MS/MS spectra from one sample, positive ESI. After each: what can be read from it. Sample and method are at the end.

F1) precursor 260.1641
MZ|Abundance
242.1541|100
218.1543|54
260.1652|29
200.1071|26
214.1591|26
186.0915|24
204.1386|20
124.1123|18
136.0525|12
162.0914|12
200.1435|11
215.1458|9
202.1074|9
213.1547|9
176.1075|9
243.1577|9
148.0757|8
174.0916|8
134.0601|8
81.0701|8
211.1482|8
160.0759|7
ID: Composition C16H22NO2+; not identified further. (p = 1.00). It comes off at 3.3 min.
Peaks: 260.1652 = C16H22NO2+ (precursor); 242.1541 = C16H20NO+ (H2O lost); 218.1543 = C14H20NO+ (C2H2O lost); 214.1591 = C15H20N+ (CH2O2 lost); 204.1386 = C13H18NO+ (C3H4O lost); 200.1435 = C14H18N+ (C2H4O2 lost); 200.1071 = C13H14NO+ (C3H8O lost); 186.0915 = C12H12NO+ (C4H10O lost); 176.1075 = C11H14NO+ (C5H8O lost); 174.0916 = C11H12NO+ (C5H10O lost); 162.0914 = C10H12NO+ (C6H10O lost); 160.0759 = C10H10NO+; 148.0757 = C9H10NO+; 136.0525 = C8H8O2+•; 134.0601 = C8H8NO+; 124.1123 = C8H14N+; 81.0701 = C6H9+

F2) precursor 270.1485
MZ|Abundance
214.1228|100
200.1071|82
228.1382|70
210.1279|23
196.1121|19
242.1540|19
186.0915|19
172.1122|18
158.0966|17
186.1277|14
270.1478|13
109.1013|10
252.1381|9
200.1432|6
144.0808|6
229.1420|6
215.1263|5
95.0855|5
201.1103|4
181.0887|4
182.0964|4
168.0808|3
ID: Composition C17H20NO2+; not identified further. (p = 0.98). It comes off at 3.4 min.
Peaks: 270.1478 = C17H20NO2+ (precursor); 252.1381 = C17H18NO+ (H2O lost); 242.1540 = C16H20NO+ (CO lost); 228.1382 = C15H18NO+ (C2H2O lost); 214.1228 = C14H16NO+ (C3H4O lost); 210.1279 = C15H16N+ (C2H4O2 lost); 200.1432 = C14H18N+ (C3H2O2 lost); 200.1071 = C13H14NO+ (C4H6O lost); 196.1121 = C14H14N+ (C3H6O2 lost); 186.1277 = C13H16N+ (C4H4O2 lost); 186.0915 = C12H12NO+ (C5H8O lost); 172.1122 = C12H14N+ (C5H6O2 lost); 158.0966 = C11H12N+; 144.0808 = C10H10N+; 109.1013 = C8H13+; 95.0855 = C7H11+

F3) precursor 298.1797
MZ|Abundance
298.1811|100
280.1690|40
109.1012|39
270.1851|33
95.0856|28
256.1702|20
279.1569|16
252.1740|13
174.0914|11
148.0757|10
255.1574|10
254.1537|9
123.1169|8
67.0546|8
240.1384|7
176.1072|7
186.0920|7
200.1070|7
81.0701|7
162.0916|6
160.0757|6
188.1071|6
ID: Composition C19H24NO2+; not identified further. (p = 1.00). It comes off at 3.4 min.
Peaks: 298.1811 = C19H24NO2+ (precursor); 280.1690 = C19H22NO+ (H2O lost); 270.1851 = C18H24NO+ (CO lost); 256.1702 = C17H22NO+ (C2H2O lost); 254.1537 = C17H20NO+ (C2H4O lost); 252.1740 = C18H22N+ (CH2O2 lost); 240.1384 = C16H18NO+ (C3H6O lost); 200.1070 = C13H14NO+ (C6H10O lost); 188.1071 = C12H14NO+; 186.0920 = C12H12NO+; 176.1072 = C11H14NO+; 174.0914 = C11H12NO+; 162.0916 = C10H12NO+; 160.0757 = C10H10NO+; 148.0757 = C9H10NO+; 123.1169 = C9H15+; 109.1012 = C8H13+; 95.0856 = C7H11+; 81.0701 = C6H9+; 67.0546 = C5H7+

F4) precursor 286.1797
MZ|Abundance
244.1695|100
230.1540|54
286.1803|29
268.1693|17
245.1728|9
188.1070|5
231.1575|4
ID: Composition C18H24NO2+; not identified further. (p = 0.99). It comes off at 3.4 min.
Peaks: 286.1803 = C18H24NO2+ (precursor); 268.1693 = C18H22NO+ (H2O lost); 244.1695 = C16H22NO+ (C2H2O lost); 230.1540 = C15H20NO+ (C3H4O lost); 188.1070 = C12H14NO+ (C6H10O lost)

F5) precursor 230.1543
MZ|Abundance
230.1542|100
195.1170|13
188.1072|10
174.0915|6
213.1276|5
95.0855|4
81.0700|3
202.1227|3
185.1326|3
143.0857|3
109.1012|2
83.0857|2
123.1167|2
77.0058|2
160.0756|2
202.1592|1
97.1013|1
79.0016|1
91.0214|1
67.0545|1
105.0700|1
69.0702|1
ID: Composition C15H20NO+; not identified further. (p = 1.00) Co-elutes with F4, which gives this ion as a fragment: possibly formed in the source. It comes off at 3.4 min.
Peaks: 230.1542 = C15H20NO+ (precursor); 213.1276 = C15H17O+ (NH3 lost); 202.1592 = C14H20N+ (CO lost); 202.1227 = C13H16NO+ (C2H4 lost); 195.1170 = C15H15+ (H2O + NH3 lost); 188.1072 = C12H14NO+ (C3H6 lost); 185.1326 = C14H17+ (CH3NO lost); 174.0915 = C11H12NO+ (C4H8 lost); 160.0756 = C10H10NO+ (C5H10 lost); 143.0857 = C11H11+ (C4H9NO lost); 123.1167 = C9H15+; 109.1012 = C8H13+; 105.0700 = C8H9+; 97.1013 = C7H13+; 95.0855 = C7H11+; 83.0857 = C6H11+; 81.0700 = C6H9+; 69.0702 = C5H9+; 67.0545 = C5H7+

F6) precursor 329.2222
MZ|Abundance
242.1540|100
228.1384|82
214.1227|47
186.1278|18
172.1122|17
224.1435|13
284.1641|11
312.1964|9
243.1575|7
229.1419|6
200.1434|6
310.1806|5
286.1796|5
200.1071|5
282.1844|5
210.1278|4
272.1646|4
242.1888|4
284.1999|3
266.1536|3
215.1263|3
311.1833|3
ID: Composition C20H29N2O2+; not identified further. (p = 0.99). It comes off at 3.5 min.
Peaks: 312.1964 = C20H26NO2+ (NH3 lost); 286.1796 = C18H24NO2+ (C2H5N lost); 284.1641 = C18H22NO2+ (C2H7N lost); 282.1844 = C19H24NO+ (CH5NO lost); 242.1540 = C16H20NO+ (C4H9NO lost); 228.1384 = C15H18NO+; 224.1435 = C16H18N+; 214.1227 = C14H16NO+; 210.1278 = C15H16N+; 200.1434 = C14H18N+; 200.1071 = C13H14NO+; 186.1278 = C13H16N+; 172.1122 = C12H14N+

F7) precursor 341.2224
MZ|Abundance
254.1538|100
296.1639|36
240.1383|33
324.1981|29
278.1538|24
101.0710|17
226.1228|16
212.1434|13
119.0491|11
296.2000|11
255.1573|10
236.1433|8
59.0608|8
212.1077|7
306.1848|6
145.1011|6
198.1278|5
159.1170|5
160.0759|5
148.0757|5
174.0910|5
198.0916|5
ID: Tentative composition C21H29N2O2+. (p = 0.72). It comes off at 3.5 min.
Peaks: 306.1848 = C21H24NO+ (H2O + NH3 lost); 296.2000 = C20H26NO+ (CH3NO lost); 296.1639 = C19H22NO2+ (C2H7N lost); 278.1538 = C19H20NO+ (C2H9NO lost); 254.1538 = C17H20NO+ (C4H9NO lost); 240.1383 = C16H18NO+; 236.1433 = C17H18N+; 226.1228 = C15H16NO+; 212.1434 = C15H18N+; 212.1077 = C14H14NO+; 198.1278 = C14H16N+; 198.0916 = C13H12NO+; 174.0910 = C11H12NO+; 160.0759 = C10H10NO+; 159.1170 = C12H15+; 148.0757 = C9H10NO+; 145.1011 = C11H13+; 119.0491 = C8H7O+; 101.0710 = C4H9N2O+; 59.0608 = C2H7N2+

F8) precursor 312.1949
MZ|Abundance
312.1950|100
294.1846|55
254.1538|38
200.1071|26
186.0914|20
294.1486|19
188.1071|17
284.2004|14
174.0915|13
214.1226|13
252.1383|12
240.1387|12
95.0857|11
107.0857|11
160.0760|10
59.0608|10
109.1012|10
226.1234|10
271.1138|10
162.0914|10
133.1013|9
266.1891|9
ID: Formula only (level 4): ion C20H26NO2+; adduct uncertain. It comes off at 3.5 min.
Peaks: 312.1950 = C20H26NO2+ (precursor); 294.1846 = C20H24NO+ (H2O lost); 284.2004 = C19H26NO+ (CO lost); 254.1538 = C17H20NO+ (C3H6O lost); 252.1383 = C17H18NO+ (C3H8O lost); 240.1387 = C16H18NO+ (C4H8O lost); 226.1234 = C15H16NO+ (C5H10O lost); 214.1226 = C14H16NO+ (C6H10O lost); 200.1071 = C13H14NO+; 188.1071 = C12H14NO+; 186.0914 = C12H12NO+; 174.0915 = C11H12NO+; 162.0914 = C10H12NO+; 160.0760 = C10H10NO+; 133.1013 = C10H13+; 109.1012 = C8H13+; 107.0857 = C8H11+; 95.0857 = C7H11+

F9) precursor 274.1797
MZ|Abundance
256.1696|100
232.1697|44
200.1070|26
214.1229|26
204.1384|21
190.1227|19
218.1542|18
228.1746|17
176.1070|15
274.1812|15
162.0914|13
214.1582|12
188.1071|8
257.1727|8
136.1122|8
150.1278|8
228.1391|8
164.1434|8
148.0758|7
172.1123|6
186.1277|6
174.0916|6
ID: Composition C17H24NO2+; not identified further. (p = 0.99). It comes off at 3.5 min.
Peaks: 274.1812 = C17H24NO2+ (precursor); 256.1696 = C17H22NO+ (H2O lost); 232.1697 = C15H22NO+ (C2H2O lost); 228.1746 = C16H22N+ (CH2O2 lost); 228.1391 = C15H18NO+ (C2H6O lost); 218.1542 = C14H20NO+ (C3H4O lost); 214.1582 = C15H20N+ (C2H4O2 lost); 214.1229 = C14H16NO+ (C3H8O lost); 204.1384 = C13H18NO+ (C4H6O lost); 200.1070 = C13H14NO+ (C4H10O lost); 190.1227 = C12H16NO+ (C5H8O lost); 188.1071 = C12H14NO+ (C5H10O lost); 186.1277 = C13H16N+ (C4H8O2 lost); 176.1070 = C11H14NO+ (C6H10O lost); 174.0916 = C11H12NO+; 172.1123 = C12H14N+; 164.1434 = C11H18N+; 162.0914 = C10H12NO+; 150.1278 = C10H16N+; 148.0758 = C9H10NO+; 136.1122 = C9H14N+

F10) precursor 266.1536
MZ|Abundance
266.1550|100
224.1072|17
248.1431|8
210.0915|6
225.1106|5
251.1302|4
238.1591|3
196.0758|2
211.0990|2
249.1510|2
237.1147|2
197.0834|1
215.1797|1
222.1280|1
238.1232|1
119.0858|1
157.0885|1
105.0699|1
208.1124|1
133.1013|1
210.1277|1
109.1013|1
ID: Composition C18H20NO+; not identified further. (p = 0.99). It comes off at 3.6 min.
Peaks: 266.1550 = C18H20NO+ (precursor); 251.1302 = C17H17NO+•; 248.1431 = C18H18N+ (H2O lost); 238.1591 = C17H20N+ (CO lost); 238.1232 = C16H16NO+ (C2H4 lost); 224.1072 = C15H14NO+ (C3H6 lost); 222.1280 = C16H16N+ (C2H4O lost); 211.0990 = C14H13NO+•; 210.0915 = C14H12NO+ (C4H8 lost); 196.0758 = C13H10NO+ (C5H10 lost); 119.0858 = C9H11+; 105.0699 = C8H9+

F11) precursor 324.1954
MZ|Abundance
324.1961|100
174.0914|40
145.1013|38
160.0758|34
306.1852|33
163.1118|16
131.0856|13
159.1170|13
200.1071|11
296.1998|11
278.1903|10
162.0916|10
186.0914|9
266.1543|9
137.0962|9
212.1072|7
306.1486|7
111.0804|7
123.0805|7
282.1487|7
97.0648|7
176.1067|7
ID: Composition C21H26NO2+; not identified further. (p = 0.99) Possibly an in-source product of F7. It comes off at 3.6 min.
Peaks: 324.1961 = C21H26NO2+ (precursor); 306.1852 = C21H24NO+ (H2O lost); 296.1998 = C20H26NO+ (CO lost); 282.1487 = C18H20NO2+ (C3H6 lost); 278.1903 = C20H24N+ (CH2O2 lost); 266.1543 = C18H20NO+ (C3H6O lost); 212.1072 = C14H14NO+; 200.1071 = C13H14NO+; 186.0914 = C12H12NO+; 176.1067 = C11H14NO+; 174.0914 = C11H12NO+; 163.1118 = C11H15O+; 162.0916 = C10H12NO+; 160.0758 = C10H10NO+; 159.1170 = C12H15+; 145.1013 = C11H13+; 137.0962 = C9H13O+; 131.0856 = C10H11+; 123.0805 = C8H11O+; 111.0804 = C7H11O+; 97.0648 = C6H9O+

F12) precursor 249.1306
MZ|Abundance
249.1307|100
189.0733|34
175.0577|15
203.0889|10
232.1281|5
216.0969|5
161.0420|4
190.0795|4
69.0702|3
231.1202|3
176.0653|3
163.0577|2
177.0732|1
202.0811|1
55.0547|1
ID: Composition C15H21OS+; not identified further. (p = 0.99). It comes off at 3.6 min.
Peaks: 249.1307 = C15H21OS+ (precursor); 232.1281 = C15H20S+•; 231.1202 = C15H19S+ (H2O lost); 216.0969 = C14H16S+•; 203.0889 = C13H15S+ (C2H6O lost); 189.0733 = C12H13S+ (C3H8O lost); 177.0732 = C11H13S+ (C4H8O lost); 175.0577 = C11H11S+ (C4H10O lost); 163.0577 = C10H11S+ (C5H10O lost); 161.0420 = C10H9S+ (C5H12O lost); 69.0702 = C5H9+

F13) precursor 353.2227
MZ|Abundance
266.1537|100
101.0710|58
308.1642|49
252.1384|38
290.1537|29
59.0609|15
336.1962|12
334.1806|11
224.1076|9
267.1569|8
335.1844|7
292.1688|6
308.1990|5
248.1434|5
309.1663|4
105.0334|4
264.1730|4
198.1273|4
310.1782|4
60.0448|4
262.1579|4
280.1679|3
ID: Level 4: C22H29N2O2+. It comes off at 3.6 min.
Peaks: 336.1962 = C22H26NO2+ (NH3 lost); 308.1642 = C20H22NO2+ (C2H7N lost); 292.1688 = C20H22NO+ (C2H7NO lost); 290.1537 = C20H20NO+ (C2H9NO lost); 266.1537 = C18H20NO+ (C4H9NO lost); 252.1384 = C17H18NO+; 248.1434 = C18H18N+; 224.1076 = C15H14NO+; 105.0334 = C7H5O+; 101.0710 = C4H9N2O+; 59.0609 = C2H7N2+

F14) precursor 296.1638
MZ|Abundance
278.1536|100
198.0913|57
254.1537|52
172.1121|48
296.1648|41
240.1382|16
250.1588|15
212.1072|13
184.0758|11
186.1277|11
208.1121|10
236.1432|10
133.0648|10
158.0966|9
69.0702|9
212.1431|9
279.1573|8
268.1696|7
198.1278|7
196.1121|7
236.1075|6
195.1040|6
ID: Tentative composition C19H22NO2+. (p = 0.54). It comes off at 3.6 min.
Peaks: 296.1648 = C19H22NO2+ (precursor); 278.1536 = C19H20NO+ (H2O lost); 268.1696 = C18H22NO+ (CO lost); 254.1537 = C17H20NO+ (C2H2O lost); 250.1588 = C18H20N+ (CH2O2 lost); 240.1382 = C16H18NO+ (C3H4O lost); 236.1432 = C17H18N+ (C2H4O2 lost); 236.1075 = C16H14NO+ (C3H8O lost); 212.1431 = C15H18N+ (C4H4O2 lost); 212.1072 = C14H14NO+ (C5H8O lost); 208.1121 = C15H14N+ (C4H8O2 lost); 198.1278 = C14H16N+ (C5H6O2 lost); 198.0913 = C13H12NO+ (C6H10O lost); 196.1121 = C14H14N+; 186.1277 = C13H16N+; 184.0758 = C12H10NO+; 172.1121 = C12H14N+; 158.0966 = C11H12N+; 133.0648 = C9H9O+; 69.0702 = C5H9+

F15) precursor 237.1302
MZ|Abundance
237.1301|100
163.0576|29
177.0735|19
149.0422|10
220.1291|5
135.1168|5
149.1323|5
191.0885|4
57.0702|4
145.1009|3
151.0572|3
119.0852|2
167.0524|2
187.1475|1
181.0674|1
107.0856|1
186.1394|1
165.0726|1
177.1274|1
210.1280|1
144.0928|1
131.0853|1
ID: Composition C14H21OS+; not identified further. (p = 0.99). It comes off at 3.6 min.
Peaks: 237.1301 = C14H21OS+ (precursor); 220.1291 = C14H20S+•; 191.0885 = C12H15S+ (C2H6O lost); 187.1475 = C14H19+ (H2OS lost); 181.0674 = C10H13OS+ (C4H8 lost); 177.1274 = C12H17O+ (C2H4S lost); 177.0735 = C11H13S+ (C3H8O lost); 167.0524 = C9H11OS+ (C5H10 lost); 165.0726 = C10H13S+ (C4H8O lost); 163.0576 = C10H11S+ (C4H10O lost); 151.0572 = C9H11S+ (C5H10O lost); 149.1323 = C11H17+ (C3H4OS lost); 149.0422 = C9H9S+ (C5H12O lost); 145.1009 = C11H13+ (C3H8OS lost); 135.1168 = C10H15+; 119.0852 = C9H11+; 107.0856 = C8H11+; 57.0702 = C4H9+

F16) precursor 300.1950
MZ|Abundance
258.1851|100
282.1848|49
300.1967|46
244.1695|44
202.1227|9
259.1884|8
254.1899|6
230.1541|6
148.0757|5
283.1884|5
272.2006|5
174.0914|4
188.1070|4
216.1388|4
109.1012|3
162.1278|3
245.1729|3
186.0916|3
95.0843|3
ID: Tentative composition C19H26NO2+. (p = 0.72). It comes off at 3.7 min.
Peaks: 300.1967 = C19H26NO2+ (precursor); 282.1848 = C19H24NO+ (H2O lost); 272.2006 = C18H26NO+ (CO lost); 258.1851 = C17H24NO+ (C2H2O lost); 254.1899 = C18H24N+ (CH2O2 lost); 244.1695 = C16H22NO+ (C3H4O lost); 230.1541 = C15H20NO+ (C4H6O lost); 202.1227 = C13H16NO+ (C6H10O lost); 188.1070 = C12H14NO+; 174.0914 = C11H12NO+; 148.0757 = C9H10NO+

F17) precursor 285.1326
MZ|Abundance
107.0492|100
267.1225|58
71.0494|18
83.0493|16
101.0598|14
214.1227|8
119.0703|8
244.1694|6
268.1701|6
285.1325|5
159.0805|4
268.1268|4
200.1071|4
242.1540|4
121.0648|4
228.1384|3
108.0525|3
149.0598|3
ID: Composition C14H21O6+; not identified further. Class: Fatty Acyls. (p = 1.00). It comes off at 3.7 min.
Peaks: 285.1325 = C14H21O6+ (precursor); 267.1225 = C14H19O5+ (H2O lost); 159.0805 = C11H11O+; 119.0703 = C5H11O3+; 107.0492 = C7H7O+; 101.0598 = C5H9O2+; 83.0493 = C5H7O+; 71.0494 = C4H7O+

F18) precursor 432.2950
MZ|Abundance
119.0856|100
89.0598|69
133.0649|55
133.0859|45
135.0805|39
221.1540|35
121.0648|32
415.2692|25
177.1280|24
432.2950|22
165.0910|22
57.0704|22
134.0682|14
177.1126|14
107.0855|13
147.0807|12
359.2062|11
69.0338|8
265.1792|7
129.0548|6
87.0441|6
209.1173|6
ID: Tentative composition C22H42NO7+. (p = 0.57). It comes off at 3.7 min.
Peaks: 432.2950 = C22H42NO7+ (precursor); 415.2692 = C22H39O7+ (NH3 lost); 359.2062 = C18H31O7+ (C4H11N lost); 221.1540 = C14H21O2+; 209.1173 = C12H17O3+; 177.1280 = C12H17O+; 177.1126 = C8H17O4+; 165.0910 = C10H13O2+; 147.0807 = C10H11O+; 135.0805 = C9H11O+; 133.0859 = C6H13O3+; 133.0649 = C9H9O+; 129.0548 = C6H9O3+; 121.0648 = C8H9O+; 119.0856 = C9H11+; 107.0855 = C8H11+; 89.0598 = C4H9O2+; 87.0441 = C4H7O2+; 69.0338 = C4H5O+; 57.0704 = C4H9+

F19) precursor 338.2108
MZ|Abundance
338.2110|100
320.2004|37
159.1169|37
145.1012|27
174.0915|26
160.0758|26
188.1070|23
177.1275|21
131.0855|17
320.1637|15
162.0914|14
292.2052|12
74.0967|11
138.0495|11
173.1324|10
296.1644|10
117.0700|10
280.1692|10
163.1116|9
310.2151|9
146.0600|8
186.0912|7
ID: Tentative composition C22H28NO2+. (p = 0.82). It comes off at 3.7 min.
Peaks: 338.2110 = C22H28NO2+ (precursor); 320.2004 = C22H26NO+ (H2O lost); 296.1644 = C19H22NO2+ (C3H6 lost); 292.2052 = C21H26N+ (CH2O2 lost); 280.1692 = C19H22NO+ (C3H6O lost); 188.1070 = C12H14NO+; 186.0912 = C12H12NO+; 177.1275 = C12H17O+; 174.0915 = C11H12NO+; 173.1324 = C13H17+; 163.1116 = C11H15O+; 162.0914 = C10H12NO+; 160.0758 = C10H10NO+; 159.1169 = C12H15+; 146.0600 = C9H8NO+; 145.1012 = C11H13+; 131.0855 = C10H11+; 117.0700 = C9H9+; 74.0967 = C4H12N+

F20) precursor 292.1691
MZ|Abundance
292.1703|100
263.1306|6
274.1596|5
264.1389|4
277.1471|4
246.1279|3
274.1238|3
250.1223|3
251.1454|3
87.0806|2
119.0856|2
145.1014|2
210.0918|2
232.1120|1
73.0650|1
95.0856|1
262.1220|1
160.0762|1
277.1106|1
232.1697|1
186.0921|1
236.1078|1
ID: Tentative composition C20H22NO+. (p = 0.81). It comes off at 3.7 min.
Peaks: 292.1703 = C20H22NO+ (precursor); 277.1471 = C19H19NO+•; 274.1596 = C20H20N+ (H2O lost); 264.1389 = C18H18NO+ (C2H4 lost); 263.1306 = C18H17NO+•; 262.1220 = C18H16NO+ (C2H6 lost); 250.1223 = C17H16NO+ (C3H6 lost); 246.1279 = C18H16N+ (C2H6O lost); 236.1078 = C16H14NO+ (C4H8 lost); 232.1120 = C17H14N+ (C3H8O lost); 210.0918 = C14H12NO+ (C6H10 lost); 186.0921 = C12H12NO+; 160.0762 = C10H10NO+; 145.1014 = C11H13+; 119.0856 = C9H11+; 95.0856 = C7H11+; 87.0806 = C5H11O+; 73.0650 = C4H9O+

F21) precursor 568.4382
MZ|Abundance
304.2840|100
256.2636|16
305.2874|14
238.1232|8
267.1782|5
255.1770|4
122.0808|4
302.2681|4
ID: No annotation. It comes off at 3.8 min.

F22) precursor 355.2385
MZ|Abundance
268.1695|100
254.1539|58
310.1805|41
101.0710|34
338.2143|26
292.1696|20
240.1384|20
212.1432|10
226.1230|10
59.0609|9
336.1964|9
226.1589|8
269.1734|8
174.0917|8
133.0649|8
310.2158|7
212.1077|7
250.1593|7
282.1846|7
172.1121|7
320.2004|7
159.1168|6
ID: Tentative composition C22H31N2O2+. (p = 0.89). It comes off at 3.8 min.
Peaks: 320.2004 = C22H26NO+ (H2O + NH3 lost); 310.2158 = C21H28NO+ (CH3NO lost); 310.1805 = C20H24NO2+ (C2H7N lost); 292.1696 = C20H22NO+ (C2H9NO lost); 282.1846 = C19H24NO+ (C3H7NO lost); 268.1695 = C18H22NO+ (C4H9NO lost); 254.1539 = C17H20NO+; 250.1593 = C18H20N+; 240.1384 = C16H18NO+; 226.1589 = C16H20N+; 226.1230 = C15H16NO+; 212.1432 = C15H18N+; 212.1077 = C14H14NO+; 174.0917 = C11H12NO+; 172.1121 = C12H14N+; 159.1168 = C12H15+; 133.0649 = C9H9O+; 101.0710 = C4H9N2O+; 59.0609 = C2H7N2+

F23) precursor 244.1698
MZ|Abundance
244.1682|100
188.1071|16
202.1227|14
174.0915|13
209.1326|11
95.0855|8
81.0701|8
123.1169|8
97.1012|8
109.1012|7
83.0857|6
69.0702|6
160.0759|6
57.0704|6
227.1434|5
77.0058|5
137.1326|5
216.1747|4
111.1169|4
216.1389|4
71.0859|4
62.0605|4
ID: Unknown. It comes off at 3.8 min.

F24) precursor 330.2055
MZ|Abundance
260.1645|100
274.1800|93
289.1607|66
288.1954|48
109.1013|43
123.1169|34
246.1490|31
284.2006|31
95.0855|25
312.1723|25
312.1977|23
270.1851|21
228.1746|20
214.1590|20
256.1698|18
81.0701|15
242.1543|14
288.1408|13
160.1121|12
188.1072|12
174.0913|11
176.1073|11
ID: Composition C20H28NO3+; not identified further. (p = 0.98). It comes off at 3.8 min.
Peaks: 312.1723 = C20H24O3+•; 288.1954 = C18H26NO2+ (C2H2O lost); 284.2006 = C19H26NO+ (CH2O2 lost); 274.1800 = C17H24NO2+ (C3H4O lost); 270.1851 = C18H24NO+ (C2H4O2 lost); 260.1645 = C16H22NO2+ (C4H6O lost); 256.1698 = C17H22NO+ (C3H6O2 lost); 246.1490 = C15H20NO2+ (C5H8O lost); 242.1543 = C16H20NO+ (C4H8O2 lost); 228.1746 = C16H22N+; 214.1590 = C15H20N+; 188.1072 = C12H14NO+; 176.1073 = C11H14NO+; 174.0913 = C11H12NO+; 160.1121 = C11H14N+; 123.1169 = C9H15+; 109.1013 = C8H13+; 95.0855 = C7H11+; 81.0701 = C6H9+

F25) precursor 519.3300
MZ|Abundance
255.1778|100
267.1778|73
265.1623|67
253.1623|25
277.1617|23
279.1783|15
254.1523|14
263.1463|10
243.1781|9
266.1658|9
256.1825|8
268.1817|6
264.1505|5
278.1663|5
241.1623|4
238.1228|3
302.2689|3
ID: No annotation. It comes off at 3.8 min.

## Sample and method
Source given for the study: environmental samples
Acquired on: Q Exactive
Preparation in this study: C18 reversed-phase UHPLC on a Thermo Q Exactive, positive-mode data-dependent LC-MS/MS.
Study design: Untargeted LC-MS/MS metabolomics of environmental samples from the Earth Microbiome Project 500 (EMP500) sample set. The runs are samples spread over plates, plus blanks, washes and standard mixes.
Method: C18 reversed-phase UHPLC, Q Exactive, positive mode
Data set: EMP 500 Metabolomics
Repository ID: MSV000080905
